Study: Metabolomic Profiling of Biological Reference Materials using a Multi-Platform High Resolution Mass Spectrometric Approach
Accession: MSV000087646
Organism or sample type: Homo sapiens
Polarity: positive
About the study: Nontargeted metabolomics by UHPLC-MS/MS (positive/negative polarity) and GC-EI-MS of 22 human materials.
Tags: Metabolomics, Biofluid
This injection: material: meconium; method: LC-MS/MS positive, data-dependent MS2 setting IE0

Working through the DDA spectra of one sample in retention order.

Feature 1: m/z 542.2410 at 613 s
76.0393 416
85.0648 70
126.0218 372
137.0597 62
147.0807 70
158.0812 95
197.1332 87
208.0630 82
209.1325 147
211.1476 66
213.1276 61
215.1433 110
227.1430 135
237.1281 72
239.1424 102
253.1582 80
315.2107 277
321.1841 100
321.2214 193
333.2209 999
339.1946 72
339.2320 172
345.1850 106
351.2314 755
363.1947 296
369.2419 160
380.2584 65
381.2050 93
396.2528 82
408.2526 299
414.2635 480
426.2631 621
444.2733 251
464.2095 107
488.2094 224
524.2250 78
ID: Ion formula C26H40NO9S+; adduct and structure open. Likely class: Steroids and steroid derivatives.
Peak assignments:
m/z 488.2094 C26H34NO6S+
m/z 464.2095 C24H34NO6S+
m/z 444.2733 C26H38NO5+
m/z 414.2635 C25H36NO4+
m/z 396.2528 C25H34NO3+
m/z 381.2050 C24H29O4+
m/z 380.2584 C25H34NO2+
m/z 369.2419 C24H33O3+
m/z 363.1947 C24H27O3+
m/z 351.2314 C24H31O2+
m/z 345.1850 C24H25O2+
m/z 339.2320 C23H31O2+
m/z 339.1946 C22H27O3+
m/z 333.2209 C24H29O+
m/z 321.2214 C23H29O+
m/z 315.2107 C24H27+
m/z 253.1582 C18H21O+
m/z 239.1424 C17H19O+
m/z 237.1281 C17H17O+
m/z 227.1430 C16H19O+
m/z 215.1433 C15H19O+
m/z 213.1276 C15H17O+
m/z 211.1476 C16H19+
m/z 209.1325 C16H17+
m/z 208.0630 C7H14NO4S+
m/z 197.1332 C15H17+
m/z 158.0812 C7H12NO3+
m/z 147.0807 C10H11O+
m/z 137.0597 C8H9O2+
m/z 126.0218 C2H8NO3S+
m/z 85.0648 C5H9O+
m/z 76.0393 C2H6NO2+

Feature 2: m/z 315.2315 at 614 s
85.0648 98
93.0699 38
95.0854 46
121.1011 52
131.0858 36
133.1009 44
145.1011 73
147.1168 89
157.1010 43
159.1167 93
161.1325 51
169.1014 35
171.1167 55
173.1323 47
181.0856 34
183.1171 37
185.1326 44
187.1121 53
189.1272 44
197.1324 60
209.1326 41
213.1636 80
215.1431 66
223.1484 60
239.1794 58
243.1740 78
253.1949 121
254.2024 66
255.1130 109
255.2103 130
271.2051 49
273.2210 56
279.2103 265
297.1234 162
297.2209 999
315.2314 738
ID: Ion formula C21H31O2+; adduct and structure open. Likely class: Steroids and steroid derivatives.
Peak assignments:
m/z 315.2314 precursor
m/z 297.2209 C21H29O+
m/z 279.2103 C21H27+
m/z 273.2210 C19H29O+
m/z 271.2051 C19H27O+
m/z 255.2103 C19H27+
m/z 253.1949 C19H25+
m/z 243.1740 C17H23O+
m/z 239.1794 C18H23+
m/z 215.1431 C15H19O+
m/z 213.1636 C16H21+
m/z 197.1324 C15H17+
m/z 189.1272 C13H17O+
m/z 187.1121 C13H15O+
m/z 185.1326 C14H17+
m/z 173.1323 C13H17+
m/z 171.1167 C13H15+
m/z 161.1325 C12H17+
m/z 159.1167 C12H15+
m/z 157.1010 C12H13+
m/z 147.1168 C11H15+
m/z 145.1011 C11H13+
m/z 133.1009 C10H13+
m/z 121.1011 C9H13+
m/z 95.0854 C7H11+
m/z 85.0648 C5H9O+

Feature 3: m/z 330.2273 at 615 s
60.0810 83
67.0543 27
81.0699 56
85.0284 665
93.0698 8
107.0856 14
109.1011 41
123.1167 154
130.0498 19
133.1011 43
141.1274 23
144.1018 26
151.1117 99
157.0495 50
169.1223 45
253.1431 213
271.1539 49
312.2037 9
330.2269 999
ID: Level 3: CAR 10:1;O | C17H31NO5 | [M+H]+.
Peak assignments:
m/z 330.2269 precursor
m/z 271.1539 C14H23O5+
m/z 253.1431 C14H21O4+
m/z 169.1223 C10H17O2+
m/z 157.0495 C7H9O4+
m/z 151.1117 C10H15O+
m/z 133.1011 C10H13+
m/z 123.1167 C9H15+
m/z 109.1011 C8H13+
m/z 85.0284 C4H5O2+
m/z 81.0699 C6H9+
m/z 67.0543 C5H7+
m/z 60.0810 C3H10N+

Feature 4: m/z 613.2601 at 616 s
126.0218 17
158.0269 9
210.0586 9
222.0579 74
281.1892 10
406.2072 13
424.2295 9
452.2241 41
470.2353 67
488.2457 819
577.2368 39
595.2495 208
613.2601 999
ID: Best formula C35H34F2N4O4 as [M+H]+; not identified further.
Peak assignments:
m/z 613.2601 precursor
m/z 595.2495 C35H33F2N4O3+
m/z 452.2241 C27H31FNO4+
m/z 222.0579 C8H10F2NO4+

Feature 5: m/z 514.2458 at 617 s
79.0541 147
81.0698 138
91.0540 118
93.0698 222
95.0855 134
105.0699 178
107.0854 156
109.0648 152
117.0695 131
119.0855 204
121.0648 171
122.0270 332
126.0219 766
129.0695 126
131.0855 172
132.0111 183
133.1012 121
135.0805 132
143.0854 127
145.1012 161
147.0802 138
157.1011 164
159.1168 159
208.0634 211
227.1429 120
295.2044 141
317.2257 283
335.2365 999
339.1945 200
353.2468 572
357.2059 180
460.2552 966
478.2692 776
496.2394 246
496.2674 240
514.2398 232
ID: Ion formula C25H40NO8S+; adduct and structure open. May be an in-source fragment.
Peak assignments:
m/z 357.2059 C22H29O4+
m/z 353.2468 C24H33O2+
m/z 339.1945 C22H27O3+
m/z 335.2365 C24H31O+
m/z 317.2257 C24H29+
m/z 295.2044 C21H27O+
m/z 227.1429 C16H19O+
m/z 208.0634 C7H14NO4S+
m/z 159.1168 C12H15+
m/z 157.1011 C12H13+
m/z 147.0802 C10H11O+
m/z 145.1012 C11H13+
m/z 143.0854 C11H11+
m/z 135.0805 C9H11O+
m/z 133.1012 C10H13+
m/z 132.0111 C4H6NO2S+
m/z 131.0855 C10H11+
m/z 129.0695 C10H9+
m/z 126.0219 C2H8NO3S+
m/z 122.0270 C3H8NO2S+
m/z 121.0648 C8H9O+
m/z 119.0855 C9H11+
m/z 117.0695 C9H9+
m/z 109.0648 C7H9O+
m/z 107.0854 C8H11+
m/z 105.0699 C8H9+
m/z 95.0855 C7H11+
m/z 93.0698 C7H9+
m/z 91.0540 C7H7+
m/z 81.0698 C6H9+
m/z 79.0541 C6H7+

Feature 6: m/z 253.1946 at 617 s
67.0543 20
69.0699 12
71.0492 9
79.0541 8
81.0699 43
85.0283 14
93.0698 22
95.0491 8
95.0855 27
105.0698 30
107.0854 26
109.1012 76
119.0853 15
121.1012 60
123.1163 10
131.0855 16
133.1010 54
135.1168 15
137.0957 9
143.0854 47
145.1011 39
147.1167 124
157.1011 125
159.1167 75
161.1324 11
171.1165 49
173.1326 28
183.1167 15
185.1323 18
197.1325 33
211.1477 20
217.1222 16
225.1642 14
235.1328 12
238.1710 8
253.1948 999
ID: Ion formula C19H25+; adduct and structure open.
Peak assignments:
m/z 253.1948 precursor
m/z 225.1642 C17H21+
m/z 211.1477 C16H19+
m/z 197.1325 C15H17+
m/z 185.1323 C14H17+
m/z 183.1167 C14H15+
m/z 173.1326 C13H17+
m/z 171.1165 C13H15+
m/z 161.1324 C12H17+
m/z 159.1167 C12H15+
m/z 157.1011 C12H13+
m/z 147.1167 C11H15+
m/z 145.1011 C11H13+
m/z 143.0854 C11H11+
m/z 135.1168 C10H15+
m/z 133.1010 C10H13+
m/z 131.0855 C10H11+
m/z 123.1163 C9H15+
m/z 121.1012 C9H13+
m/z 119.0853 C9H11+
m/z 109.1012 C8H13+
m/z 107.0854 C8H11+
m/z 105.0698 C8H9+
m/z 95.0855 C7H11+
m/z 93.0698 C7H9+
m/z 81.0699 C6H9+
m/z 79.0541 C6H7+
m/z 69.0699 C5H9+
m/z 67.0543 C5H7+

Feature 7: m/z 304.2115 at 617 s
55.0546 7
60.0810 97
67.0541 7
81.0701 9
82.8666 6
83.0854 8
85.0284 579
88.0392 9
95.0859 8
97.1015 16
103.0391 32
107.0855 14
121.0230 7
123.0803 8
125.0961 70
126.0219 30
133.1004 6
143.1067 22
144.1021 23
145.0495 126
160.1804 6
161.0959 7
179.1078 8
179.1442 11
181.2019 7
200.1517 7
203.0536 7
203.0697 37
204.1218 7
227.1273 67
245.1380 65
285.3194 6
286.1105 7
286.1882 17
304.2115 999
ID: acylcarnitine; CAR 8:0;O; C15H29NO5; [M+H]+. Only the carbons, unsaturation and extra oxygens of the chain are known.
Peak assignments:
m/z 304.2115 precursor
m/z 245.1380 C12H21O5+
m/z 227.1273 C12H19O4+
m/z 145.0495 C6H9O4+
m/z 125.0961 C8H13O+
m/z 103.0391 C4H7O3+
m/z 85.0284 C4H5O2+
m/z 60.0810 C3H10N+

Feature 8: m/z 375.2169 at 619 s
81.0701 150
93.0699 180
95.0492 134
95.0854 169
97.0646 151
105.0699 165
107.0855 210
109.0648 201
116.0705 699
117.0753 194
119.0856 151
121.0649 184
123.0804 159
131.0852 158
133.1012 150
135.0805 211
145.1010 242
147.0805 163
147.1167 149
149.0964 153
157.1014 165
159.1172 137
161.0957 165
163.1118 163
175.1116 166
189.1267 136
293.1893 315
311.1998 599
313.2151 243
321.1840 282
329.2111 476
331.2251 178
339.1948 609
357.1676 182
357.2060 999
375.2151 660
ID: Ion formula C22H31O5+; adduct and structure open.
Peak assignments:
m/z 375.2151 precursor
m/z 357.2060 C22H29O4+
m/z 339.1948 C22H27O3+
m/z 329.2111 C21H29O3+
m/z 321.1840 C22H25O2+
m/z 313.2151 C21H29O2+
m/z 311.1998 C21H27O2+
m/z 293.1893 C21H25O+
m/z 189.1267 C13H17O+
m/z 175.1116 C12H15O+
m/z 163.1118 C11H15O+
m/z 161.0957 C11H13O+
m/z 159.1172 C12H15+
m/z 157.1014 C12H13+
m/z 149.0964 C10H13O+
m/z 147.1167 C11H15+
m/z 147.0805 C10H11O+
m/z 145.1010 C11H13+
m/z 135.0805 C9H11O+
m/z 133.1012 C10H13+
m/z 131.0852 C10H11+
m/z 123.0804 C8H11O+
m/z 121.0649 C8H9O+
m/z 119.0856 C9H11+
m/z 109.0648 C7H9O+
m/z 107.0855 C8H11+
m/z 105.0699 C8H9+
m/z 97.0646 C6H9O+
m/z 95.0854 C7H11+
m/z 95.0492 C6H7O+
m/z 93.0699 C7H9+
m/z 81.0701 C6H9+

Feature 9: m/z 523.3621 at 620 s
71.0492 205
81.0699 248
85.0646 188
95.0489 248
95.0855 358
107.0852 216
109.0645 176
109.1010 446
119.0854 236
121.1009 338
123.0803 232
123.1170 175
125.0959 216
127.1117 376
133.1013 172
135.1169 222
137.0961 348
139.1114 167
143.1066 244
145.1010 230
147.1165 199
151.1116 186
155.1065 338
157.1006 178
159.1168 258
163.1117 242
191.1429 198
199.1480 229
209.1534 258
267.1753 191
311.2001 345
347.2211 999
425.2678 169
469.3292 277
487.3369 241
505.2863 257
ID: Tentative composition C30H51O7+.
Peak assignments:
m/z 469.3292 C30H45O4+
m/z 425.2678 C27H37O4+
m/z 347.2211 C21H31O4+
m/z 267.1753 C19H23O+
m/z 209.1534 C13H21O2+
m/z 199.1480 C15H19+
m/z 191.1429 C13H19O+
m/z 163.1117 C11H15O+
m/z 159.1168 C12H15+
m/z 157.1006 C12H13+
m/z 155.1065 C9H15O2+
m/z 151.1116 C10H15O+
m/z 147.1165 C11H15+
m/z 145.1010 C11H13+
m/z 143.1066 C8H15O2+
m/z 139.1114 C9H15O+
m/z 137.0961 C9H13O+
m/z 135.1169 C10H15+
m/z 133.1013 C10H13+
m/z 127.1117 C8H15O+
m/z 125.0959 C8H13O+
m/z 123.1170 C9H15+
m/z 123.0803 C8H11O+
m/z 121.1009 C9H13+
m/z 119.0854 C9H11+
m/z 109.1010 C8H13+
m/z 109.0645 C7H9O+
m/z 107.0852 C8H11+
m/z 95.0855 C7H11+
m/z 95.0489 C6H7O+
m/z 85.0646 C5H9O+
m/z 81.0699 C6H9+
m/z 71.0492 C4H7O+

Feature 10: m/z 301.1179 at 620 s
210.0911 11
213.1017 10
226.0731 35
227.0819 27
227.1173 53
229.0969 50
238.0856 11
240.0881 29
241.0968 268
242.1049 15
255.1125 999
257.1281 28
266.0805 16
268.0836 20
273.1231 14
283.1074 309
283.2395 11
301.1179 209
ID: Ion formula C16H17N2O4+; adduct and structure open.
Peak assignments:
m/z 301.1179 precursor
m/z 283.1074 C16H15N2O3+
m/z 255.1125 C15H15N2O2+
m/z 241.0968 C14H13N2O2+
m/z 229.0969 C13H13N2O2+
m/z 227.1173 C14H15N2O+

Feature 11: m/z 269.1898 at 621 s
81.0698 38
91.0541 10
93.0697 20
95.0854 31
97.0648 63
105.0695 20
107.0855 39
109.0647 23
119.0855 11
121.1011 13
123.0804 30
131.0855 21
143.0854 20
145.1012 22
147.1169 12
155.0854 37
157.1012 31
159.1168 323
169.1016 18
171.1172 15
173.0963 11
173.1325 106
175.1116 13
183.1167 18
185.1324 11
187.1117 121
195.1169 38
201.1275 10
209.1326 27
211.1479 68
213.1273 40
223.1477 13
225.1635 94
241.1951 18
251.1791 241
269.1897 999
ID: Ion formula C19H25O+; adduct and structure open. Likely class: Steroids and steroid derivatives.
Peak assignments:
m/z 269.1897 precursor
m/z 251.1791 C19H23+
m/z 241.1951 C18H25+
m/z 225.1635 C17H21+
m/z 223.1477 C17H19+
m/z 213.1273 C15H17O+
m/z 211.1479 C16H19+
m/z 209.1326 C16H17+
m/z 195.1169 C15H15+
m/z 187.1117 C13H15O+
m/z 183.1167 C14H15+
m/z 173.1325 C13H17+
m/z 171.1172 C13H15+
m/z 169.1016 C13H13+
m/z 159.1168 C12H15+
m/z 157.1012 C12H13+
m/z 155.0854 C12H11+
m/z 145.1012 C11H13+
m/z 143.0854 C11H11+
m/z 131.0855 C10H11+
m/z 123.0804 C8H11O+
m/z 121.1011 C9H13+
m/z 109.0647 C7H9O+
m/z 107.0855 C8H11+
m/z 105.0695 C8H9+
m/z 97.0648 C6H9O+
m/z 95.0854 C7H11+
m/z 93.0697 C7H9+
m/z 81.0698 C6H9+

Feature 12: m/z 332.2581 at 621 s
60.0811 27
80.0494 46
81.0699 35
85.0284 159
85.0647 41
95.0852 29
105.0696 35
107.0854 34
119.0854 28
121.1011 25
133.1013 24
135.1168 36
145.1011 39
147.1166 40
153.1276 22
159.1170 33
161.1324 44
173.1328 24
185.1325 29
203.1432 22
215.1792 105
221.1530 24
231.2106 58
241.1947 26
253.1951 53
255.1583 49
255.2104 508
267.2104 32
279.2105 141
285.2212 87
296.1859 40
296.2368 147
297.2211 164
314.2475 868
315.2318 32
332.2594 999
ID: Ion formula C21H34NO2+; adduct and structure open. Likely class: Steroids and steroid derivatives.
Peak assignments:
m/z 332.2594 precursor
m/z 314.2475 C21H32NO+
m/z 297.2211 C21H29O+
m/z 296.2368 C21H30N+
m/z 285.2212 C20H29O+
m/z 279.2105 C21H27+
m/z 255.2104 C19H27+
m/z 253.1951 C19H25+
m/z 231.2106 C17H27+
m/z 215.1792 C16H23+
m/z 161.1324 C12H17+
m/z 147.1166 C11H15+
m/z 145.1011 C11H13+
m/z 135.1168 C10H15+
m/z 105.0696 C8H9+
m/z 85.0647 C5H9O+
m/z 85.0284 C4H5O2+
m/z 81.0699 C6H9+
m/z 80.0494 C5H6N+

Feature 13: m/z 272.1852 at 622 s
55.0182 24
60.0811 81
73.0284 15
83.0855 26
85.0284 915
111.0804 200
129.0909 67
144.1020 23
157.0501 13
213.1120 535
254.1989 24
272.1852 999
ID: [M+H]+ of CAR 7:1, C14H25NO4 (rule-based lipid annotation).
Peak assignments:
m/z 272.1852 precursor
m/z 213.1120 C11H17O4+
m/z 129.0909 C7H13O2+
m/z 111.0804 C7H11O+
m/z 85.0284 C4H5O2+
m/z 60.0811 C3H10N+

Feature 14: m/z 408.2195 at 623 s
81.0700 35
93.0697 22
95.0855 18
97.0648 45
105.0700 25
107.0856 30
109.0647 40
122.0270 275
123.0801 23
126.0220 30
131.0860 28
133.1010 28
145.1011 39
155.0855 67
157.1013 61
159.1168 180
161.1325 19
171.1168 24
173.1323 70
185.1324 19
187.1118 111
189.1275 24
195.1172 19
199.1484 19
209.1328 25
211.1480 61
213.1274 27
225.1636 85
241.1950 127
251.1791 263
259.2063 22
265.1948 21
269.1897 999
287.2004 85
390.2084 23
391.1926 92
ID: Ion C22H34NO4S+, likely [M+H]+ of C22H33NO4S; structure open.
Peak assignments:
m/z 391.1926 C22H31O4S+
m/z 287.2004 C19H27O2+
m/z 269.1897 C19H25O+
m/z 251.1791 C19H23+
m/z 241.1950 C18H25+
m/z 225.1636 C17H21+
m/z 211.1480 C16H19+
m/z 187.1118 C13H15O+
m/z 173.1323 C13H17+
m/z 159.1168 C12H15+
m/z 157.1013 C12H13+
m/z 155.0855 C12H11+
m/z 122.0270 C3H8NO2S+
m/z 109.0647 C7H9O+
m/z 97.0648 C6H9O+

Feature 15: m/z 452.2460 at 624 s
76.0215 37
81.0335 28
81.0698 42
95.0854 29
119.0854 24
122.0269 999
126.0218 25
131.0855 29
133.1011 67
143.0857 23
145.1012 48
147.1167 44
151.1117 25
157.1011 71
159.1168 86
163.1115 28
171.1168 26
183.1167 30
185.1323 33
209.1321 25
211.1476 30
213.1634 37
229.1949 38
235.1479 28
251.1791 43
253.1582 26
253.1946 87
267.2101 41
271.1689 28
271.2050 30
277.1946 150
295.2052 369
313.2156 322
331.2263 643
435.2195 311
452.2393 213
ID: Tentative composition C24H38NO5S+.
Peak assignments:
m/z 435.2195 C24H35O5S+
m/z 331.2263 C21H31O3+
m/z 313.2156 C21H29O2+
m/z 295.2052 C21H27O+
m/z 277.1946 C21H25+
m/z 267.2101 C20H27+
m/z 253.1946 C19H25+
m/z 251.1791 C19H23+
m/z 159.1168 C12H15+
m/z 157.1011 C12H13+
m/z 147.1167 C11H15+
m/z 145.1012 C11H13+
m/z 133.1011 C10H13+
m/z 122.0269 C3H8NO2S+
m/z 81.0698 C6H9+

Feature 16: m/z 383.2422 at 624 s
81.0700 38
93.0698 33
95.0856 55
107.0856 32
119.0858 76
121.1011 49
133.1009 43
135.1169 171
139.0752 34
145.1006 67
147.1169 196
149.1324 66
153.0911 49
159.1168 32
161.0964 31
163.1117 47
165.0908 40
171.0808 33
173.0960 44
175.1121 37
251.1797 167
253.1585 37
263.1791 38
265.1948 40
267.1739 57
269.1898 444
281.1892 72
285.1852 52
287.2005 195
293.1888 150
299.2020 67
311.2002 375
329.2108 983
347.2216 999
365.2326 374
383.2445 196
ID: Ion formula C21H35O6+; adduct and structure open. Likely class: Steroids and steroid derivatives.
Peak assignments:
m/z 383.2445 precursor
m/z 365.2326 C21H33O5+
m/z 347.2216 C21H31O4+
m/z 329.2108 C21H29O3+
m/z 311.2002 C21H27O2+
m/z 293.1888 C21H25O+
m/z 287.2005 C19H27O2+
m/z 285.1852 C19H25O2+
m/z 281.1892 C20H25O+
m/z 269.1898 C19H25O+
m/z 267.1739 C19H23O+
m/z 265.1948 C20H25+
m/z 251.1797 C19H23+
m/z 173.0960 C12H13O+
m/z 163.1117 C11H15O+
m/z 153.0911 C9H13O2+
m/z 149.1324 C11H17+
m/z 147.1169 C11H15+
m/z 145.1006 C11H13+
m/z 135.1169 C10H15+
m/z 133.1009 C10H13+
m/z 121.1011 C9H13+
m/z 119.0858 C9H11+
m/z 95.0856 C7H11+

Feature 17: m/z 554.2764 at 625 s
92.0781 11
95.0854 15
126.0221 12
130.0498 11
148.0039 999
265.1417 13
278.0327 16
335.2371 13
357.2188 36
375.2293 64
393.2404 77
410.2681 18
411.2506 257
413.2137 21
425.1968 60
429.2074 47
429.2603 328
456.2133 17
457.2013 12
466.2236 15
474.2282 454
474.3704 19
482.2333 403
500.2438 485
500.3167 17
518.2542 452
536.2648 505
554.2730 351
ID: Ion C26H45NNaO8S+, likely [M+Na]+ of C26H45NO8S; structure open. Likely class: Steroids and steroid derivatives.
Peak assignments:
m/z 554.2730 precursor
m/z 536.2648 C26H43NNaO7S+
m/z 429.2603 C24H38NaO5+
m/z 425.1968 C20H34NaO6S+
m/z 148.0039 C2H7NNaO3S+
Structure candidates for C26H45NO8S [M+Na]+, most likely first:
8% CC(CCC(=O)NCCS(=O)(=O)O)C1CCC2C3C(O)C(O)C4CC(O)CCC4(C)C3CC(O)C12C (in silico)
4% CC(CCC(=O)NCCS(=O)(=O)O)C1CCC2C3C(O)CC4C(O)C(O)CCC4(C)C3CC(O)C12C
88% something else

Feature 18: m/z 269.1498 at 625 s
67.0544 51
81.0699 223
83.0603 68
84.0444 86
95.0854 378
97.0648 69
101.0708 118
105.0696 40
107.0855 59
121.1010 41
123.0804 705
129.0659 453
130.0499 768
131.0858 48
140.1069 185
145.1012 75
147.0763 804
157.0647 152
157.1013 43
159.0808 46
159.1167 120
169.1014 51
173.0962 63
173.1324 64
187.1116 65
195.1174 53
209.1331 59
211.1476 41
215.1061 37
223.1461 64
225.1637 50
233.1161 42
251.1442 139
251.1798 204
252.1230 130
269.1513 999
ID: Level 3: related to the [M+H]+ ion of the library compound, CCCCC=CC(=O)NC(CCC(N)=O)C(=O)O, with +C (+12.0000 Da). So [M+H]+ of C13H20N2O4. The link is tentative.
Peak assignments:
m/z 269.1513 precursor
m/z 252.1230 C13H18NO4+
m/z 159.0808 C11H11O+
m/z 147.0763 C5H11N2O3+
m/z 140.1069 C8H14NO+
m/z 130.0499 C5H8NO3+
m/z 129.0659 C5H9N2O2+
m/z 123.0804 C8H11O+
m/z 101.0708 C4H9N2O+
m/z 95.0854 C7H11+
m/z 84.0444 C4H6NO+
m/z 83.0603 C4H7N2+
m/z 81.0699 C6H9+
m/z 67.0544 C5H7+
